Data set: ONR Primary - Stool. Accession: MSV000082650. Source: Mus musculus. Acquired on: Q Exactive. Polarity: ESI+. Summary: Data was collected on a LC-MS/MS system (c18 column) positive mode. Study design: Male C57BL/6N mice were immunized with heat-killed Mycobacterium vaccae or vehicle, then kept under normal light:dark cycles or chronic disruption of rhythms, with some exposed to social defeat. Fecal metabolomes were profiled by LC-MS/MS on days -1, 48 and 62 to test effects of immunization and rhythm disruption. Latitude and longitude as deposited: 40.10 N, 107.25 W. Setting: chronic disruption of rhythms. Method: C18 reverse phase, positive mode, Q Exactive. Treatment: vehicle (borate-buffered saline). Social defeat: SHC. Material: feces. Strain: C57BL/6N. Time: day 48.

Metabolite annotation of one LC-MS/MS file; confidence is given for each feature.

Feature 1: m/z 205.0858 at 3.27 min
- 91.914:1.1
- 131.085:2.2
- 145.065:100.0 = C10H9O+ loss of C2H4O2
- 145.102:1.7
- 146.068:2.0
- 159.080:22.3 = C11H11O+ loss of CH2O2
- 159.117:1.3
- 171.910:1.1
- 175.074:1.2
- 177.897:1.2
- 179.219:1.3
- 187.075:26.2 = C12H11O2+ loss of H2O
- 187.148:2.3
- 205.086:32.8 = precursor
Annotation?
Ion formula C12H13O3+; adduct and structure open. (p = 1.00)

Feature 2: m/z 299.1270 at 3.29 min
- 95.086:20.9 = C7H11+
- 107.049:76.2 = C7H7O+
- 125.072:18.3
- 145.101:18.0 = C11H13+
- 153.928:16.7
- 154.154:17.2
- 187.075:22.3 = C12H11O2+
- 253.195:39.7
- 263.107:70.3 = C18H15O2+ loss of 2 H2O
- 281.117:100.0 = C18H17O3+ loss of H2O
Identity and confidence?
Ion C18H19O4+, likely [M+H]+ of C18H18O4; structure open. (p = 0.78).
Possible structures for C18H18O4 [M+H]+ (probability): 33% Enterolactone, O=C1OCC(Cc2cccc(O)c2)C1Cc1cccc(O)c1 | 4% 5',5''-Didemethoxypinoresinol, Oc1ccc(C2OCC3C(c4ccc(O)cc4)OCC23)cc1 | 63% not listed

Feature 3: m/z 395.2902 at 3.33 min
- 71.089:4.0
- 72.081:65.5 = C4H10N+
- 79.054:5.0 = C6H7+
- 90.934:4.1
- 93.070:8.3 = C7H9+
- 95.085:7.5 = C7H11+
- 107.085:7.8 = C8H11+
- 119.086:7.3 = C9H11+
- 119.929:3.7
- 121.101:7.7 = C9H13+
- 131.085:5.2 = C10H11+
- 136.881:4.4
- 174.083:4.5
- 175.075:9.9 = C11H11O2+
- 175.149:4.8 = C13H19+
- 183.200:4.5
- 223.958:5.1
- 225.164:7.8
- 253.158:7.4
- 271.169:7.0
- 342.242:25.1 = C22H32NO2+ loss of 2 H2O + NH3
- 347.236:5.0
- 359.268:36.1 = C22H35N2O2+ loss of 2 H2O
- 360.253:10.2 = C22H34NO3+ loss of H2O + NH3
- 377.280:100.0 = C22H37N2O3+ loss of H2O
- 378.282:6.8
- 395.290:41.3 = precursor
Annotation?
Ion C22H39N2O4+, likely [M+H]+ of C22H38N2O4; structure open. (p = 0.90)

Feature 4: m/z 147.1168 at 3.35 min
- 55.055:2.8 = C4H7+ loss of C7H8
- 67.054:6.8 = C5H7+ loss of C6H8
- 69.070:3.0 = C5H9+ loss of C6H6
- 79.054:7.6 = C6H7+ loss of C5H8
- 81.070:8.4 = C6H9+ loss of C5H6
- 84.081:5.1
- 91.054:34.4 = C7H7+ loss of C4H8
- 91.912:0.8
- 93.070:2.9 = C7H9+ loss of C4H6
- 104.907:0.9
- 105.070:63.2 = C8H9+ loss of C3H6
- 106.073:2.6
- 117.070:1.2
- 119.049:1.1
- 119.085:60.4 = C9H11+ loss of C2H4
- 120.089:3.0
- 123.964:1.0
- 124.015:1.4
- 130.086:2.6
- 145.101:3.7
- 147.117:100.0 = precursor
Annotation?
Ion formula C11H15+; adduct and structure open. (p = 1.00)

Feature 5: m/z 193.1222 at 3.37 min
- 58.066:20.7
- 74.904:8.9
- 81.033:8.2 = C5H5O+
- 91.054:36.1 = C7H7+
- 95.049:12.1 = C6H7O+ loss of C6H10O
- 95.085:8.4 = C7H11+ loss of C5H6O2
- 97.065:8.1 = C6H9O+ loss of C6H8O
- 105.070:39.2 = C8H9+ loss of C4H8O2
- 109.065:15.6 = C7H9O+ loss of C5H8O
- 119.086:12.3 = C9H11+ loss of C3H6O2
- 129.069:9.6 = C10H9+ loss of C2H8O2
- 131.086:14.6 = C10H11+ loss of C2H6O2
- 133.064:17.2 = C9H9O+ loss of C3H8O
- 133.101:37.5 = C10H13+ loss of C2H4O2
- 135.044:100.0 = C8H7O2+ loss of C4H10
- 147.117:80.8 = C11H15+ loss of CH2O2
- 157.101:39.5 = C12H13+ loss of 2 H2O
- 175.112:80.0 = C12H15O+ loss of H2O
- 193.122:93.9 = precursor
What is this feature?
Ion formula C12H17O2+; adduct and structure open. (p = 1.00)

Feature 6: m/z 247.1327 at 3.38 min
- 83.049:11.5 = C5H7O+
- 95.086:10.9 = C7H11+
- 105.070:6.8 = C8H9+
- 107.086:11.6 = C8H11+
- 111.874:6.7
- 117.071:7.0 = C9H9+
- 123.080:45.0 = C8H11O+
- 124.087:12.3
- 131.085:8.6 = C10H11+
- 133.065:6.3 = C9H9O+
- 133.101:7.5 = C10H13+
- 145.064:9.3 = C10H9O+
- 147.080:9.6 = C10H11O+
- 151.076:28.3 = C9H11O2+ loss of C6H8O
- 173.132:11.9 = C13H17+ loss of C2H2O3
- 177.128:10.0 = C12H17O+ loss of C3H2O2
- 183.118:7.7 = C14H15+ loss of CH2O2 + H2O
- 187.111:7.6 = C13H15O+ loss of C2H4O2
- 201.127:29.5 = C14H17O+ loss of CH2O2
- 211.110:7.3
- 219.138:13.8 = C14H19O2+ loss of CO
- 229.122:8.6 = C15H17O2+ loss of H2O
- 247.133:100.0 = precursor
Annotation?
Ion formula C15H19O3+; adduct and structure open. (p = 1.00)

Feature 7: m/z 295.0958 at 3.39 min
- 107.049:1.3 = C7H7O+
- 173.060:0.9
- 179.085:0.8
- 183.080:1.0
- 197.096:1.2 = C14H13O+ loss of C4H2O3
- 207.081:1.6 = C15H11O+ loss of C3H4O3
- 210.068:1.2
- 211.075:2.6 = C14H11O2+ loss of C4H4O2
- 221.096:7.3 = C16H13O+ loss of C2H2O3
- 225.091:18.6 = C15H13O2+ loss of C3H2O2
- 226.095:1.2
- 239.107:2.2 = C16H15O2+ loss of C2O2
- 249.091:13.5 = C17H13O2+ loss of CH2O2
- 250.095:0.7
- 253.086:23.1 = C16H13O3+ loss of C2H2O
- 254.089:1.9
- 267.101:28.3 = C17H15O3+ loss of CO
- 268.105:1.9
- 271.097:1.2
- 277.085:8.7 = C18H13O3+ loss of H2O
- 295.096:100.0 = precursor
Annotation?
Ion formula C18H15O4+; adduct and structure open. (p = 1.00)

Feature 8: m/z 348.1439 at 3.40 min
- 109.064:1.3
- 145.101:1.1
- 221.097:6.7 = C16H13O+
- 225.091:4.5 = C15H13O2+
- 249.091:10.7 = C17H13O2+ loss of CH9NO4
- 253.085:1.8
- 267.101:35.1 = C17H15O3+ loss of CH7NO3
- 268.104:1.5
- 277.087:4.0
- 295.096:100.0 = C18H15O4+ loss of 2 H2O + NH3
- 296.098:7.6
- 313.106:6.4
- 313.892:1.0
- 348.142:1.4 = precursor
What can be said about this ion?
Ion formula C18H22NO6+; adduct and structure open. (p = 0.99)

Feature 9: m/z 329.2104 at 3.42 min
- 53.947:8.8
- 80.903:10.2
- 91.912:12.2
- 107.085:14.2 = C8H11+
- 124.904:10.8
- 143.084:12.4
- 145.101:19.4 = C11H13+
- 146.930:11.0
- 159.081:100.0 = C11H11O+
- 159.116:13.9 = C12H15+
- 173.132:16.9 = C13H17+
- 197.133:13.1 = C15H17+
- 251.292:13.3
- 265.156:15.2
- 265.196:13.0 = C20H25+ loss of CH2O2 + H2O
- 311.163:17.4
- 311.197:18.6
- 329.212:94.1 = precursor
What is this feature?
Ion formula C21H29O3+; adduct and structure open. (p = 0.98).
Possible structures for C21H28O3 [M+H]+ (probability): 19% CC12CCC3c4ccc(O)cc4CCC3C1CCC21CCC(O)O1 | 12% CC12CCC3c4ccc(O)cc4CCC3C13CCC(O)C2(O)CC3 | 8% CC12CCC3c4ccc(O)cc4CCC3C13CCC2(O)CC(O)C3 | 61% not listed

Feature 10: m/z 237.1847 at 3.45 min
- 55.055:3.0
- 67.054:5.3 = C5H7+
- 69.070:5.3 = C5H9+
- 81.070:24.8 = C6H9+
- 83.086:5.1 = C6H11+
- 93.070:4.3 = C7H9+
- 95.086:100.0 = C7H11+
- 97.101:6.9 = C7H13+
- 107.085:21.7 = C8H11+
- 109.101:74.6 = C8H13+
- 121.101:49.1 = C9H13+
- 123.117:32.9 = C9H15+
- 126.939:3.2
- 135.080:3.5
- 135.117:12.1 = C10H15+
- 137.132:17.2 = C10H17+
- 177.128:6.1 = C12H17O+ loss of C3H8O
- 177.164:19.5 = C13H21+ loss of C2H4O2
- 201.163:3.4
- 219.175:7.2 = C15H23O+ loss of H2O
- 237.185:56.1 = precursor
What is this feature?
Ion formula C15H25O2+; adduct and structure open. (p = 1.00)

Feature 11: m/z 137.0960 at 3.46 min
- 55.055:4.5 = C4H7+ loss of C5H6O
- 67.055:46.4 = C5H7+ loss of C4H6O
- 69.070:4.0 = C5H9+ loss of C4H4O
- 81.070:28.5 = C6H9+ loss of C3H4O
- 83.989:2.6
- 91.054:17.5 = C7H7+ loss of C2H6O
- 91.907:2.6
- 93.070:11.2 = C7H9+ loss of C2H4O
- 95.049:14.7 = C6H7O+ loss of C3H6
- 95.085:29.6 = C7H11+ loss of C2H2O
- 107.085:4.2 = C8H11+ loss of CH2O
- 109.065:5.9 = C7H9O+ loss of C2H4
- 109.101:45.4 = C8H13+ loss of CO
- 115.003:2.9
- 119.086:11.9 = C9H11+ loss of H2O
- 122.036:5.0
- 137.096:100.0 = precursor
What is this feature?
Ion formula C9H13O+; adduct and structure open. (p = 1.00)

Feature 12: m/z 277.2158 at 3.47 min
- 67.055:25.2 = C5H7+
- 69.070:8.6 = C5H9+
- 79.055:20.8 = C6H7+
- 81.070:34.3 = C6H9+
- 83.086:5.2 = C6H11+
- 93.070:38.2 = C7H9+
- 95.086:32.9 = C7H11+
- 98.893:3.9
- 105.070:8.0 = C8H9+
- 107.086:34.6 = C8H11+
- 109.101:23.6 = C8H13+
- 119.086:7.1 = C9H11+
- 121.101:60.1 = C9H13+
- 129.958:4.9
- 131.085:5.0 = C10H11+
- 133.101:19.6 = C10H13+
- 135.117:62.5 = C10H15+
- 147.117:11.2 = C11H15+
- 149.133:29.1 = C11H17+
- 185.132:7.9
- 218.964:4.6
- 259.205:7.4 = C18H27O+ loss of H2O
- 266.135:5.6
- 277.216:100.0 = precursor
What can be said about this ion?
Ion formula C18H29O2+; adduct and structure open. Likely class: Fatty Acyls. (p = 1.00)
